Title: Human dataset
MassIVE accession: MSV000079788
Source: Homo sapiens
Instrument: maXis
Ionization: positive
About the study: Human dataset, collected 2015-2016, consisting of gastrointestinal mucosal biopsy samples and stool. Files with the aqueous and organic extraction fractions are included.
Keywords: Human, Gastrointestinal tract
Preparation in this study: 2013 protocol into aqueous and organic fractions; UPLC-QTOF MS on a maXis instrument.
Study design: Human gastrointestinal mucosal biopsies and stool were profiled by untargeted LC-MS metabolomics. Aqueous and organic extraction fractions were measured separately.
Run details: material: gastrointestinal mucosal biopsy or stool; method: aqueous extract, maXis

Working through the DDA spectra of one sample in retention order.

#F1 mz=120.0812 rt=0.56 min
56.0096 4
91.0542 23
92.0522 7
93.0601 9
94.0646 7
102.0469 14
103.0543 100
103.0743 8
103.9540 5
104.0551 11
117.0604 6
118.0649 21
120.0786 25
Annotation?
Composition C8H10N+; not identified further.
Peak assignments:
  m/z 103.0543 C8H7+ (NH3 lost)
  m/z 102.0469 C8H6+•
  m/z 94.0646 C6H8N+ (C2H2 lost)
  m/z 91.0542 C7H7+ (CH3N lost)

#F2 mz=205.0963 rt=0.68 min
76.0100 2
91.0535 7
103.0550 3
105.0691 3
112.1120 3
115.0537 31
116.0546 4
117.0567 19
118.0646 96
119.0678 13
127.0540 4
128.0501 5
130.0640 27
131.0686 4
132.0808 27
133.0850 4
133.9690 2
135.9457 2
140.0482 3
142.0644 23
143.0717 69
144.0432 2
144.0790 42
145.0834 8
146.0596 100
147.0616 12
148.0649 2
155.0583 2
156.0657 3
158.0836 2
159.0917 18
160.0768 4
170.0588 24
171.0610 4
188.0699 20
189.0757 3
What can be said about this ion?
Tryptophan, C11H12N2O2, [M+H]+, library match (level 2). SMILES NC(Cc1c[nH]c2ccccc12)C(=O)O.
Peak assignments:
  m/z 188.0699 C11H10NO2+ (NH3 lost)
  m/z 170.0588 C11H8NO+ (H2O + NH3 lost)
  m/z 159.0917 C10H11N2+ tryptophan immonium
  m/z 146.0596 C9H8NO+ (C2H5NO lost)
  m/z 143.0717 C10H9N+•
  m/z 142.0644 C10H8N+ (CH5NO2 lost)
  m/z 132.0808 C9H10N+ from *Cc1c[nH]c2ccccc12
  m/z 130.0640 C9H8N+ indolylmethyl (quinolinium)
  m/z 127.0540 C10H7+ (CH6N2O2 lost)
  m/z 118.0646 C8H8N+ from *c1c[nH]c2ccccc12
  m/z 117.0567 C8H7N+•
  m/z 115.0537 C9H7+ (C2H6N2O2 lost)
  m/z 91.0535 C7H7+ (C4H6N2O2 lost)

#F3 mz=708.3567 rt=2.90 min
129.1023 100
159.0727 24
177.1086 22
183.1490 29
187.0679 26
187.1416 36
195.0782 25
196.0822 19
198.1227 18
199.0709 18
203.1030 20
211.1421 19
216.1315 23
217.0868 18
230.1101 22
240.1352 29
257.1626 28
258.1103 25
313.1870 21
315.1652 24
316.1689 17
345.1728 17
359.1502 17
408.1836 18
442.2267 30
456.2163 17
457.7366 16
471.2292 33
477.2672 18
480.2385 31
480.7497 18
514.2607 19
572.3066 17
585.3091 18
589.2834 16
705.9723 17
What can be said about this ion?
Ion C39H44F2N9O2+; neutral C39H43F2N9O2, RDBE 22; structure open.
Peak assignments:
  m/z 359.1502 C21H19N4O2+
  m/z 240.1352 C9H15FN7+
  m/z 217.0868 C11H10FN4+
  m/z 203.1030 C9H11N6+
  m/z 199.0709 C9H7N6+
  m/z 198.1227 C9H16N3O2+
  m/z 196.0822 C7H10N5O2+
  m/z 183.1490 C10H19N2O+
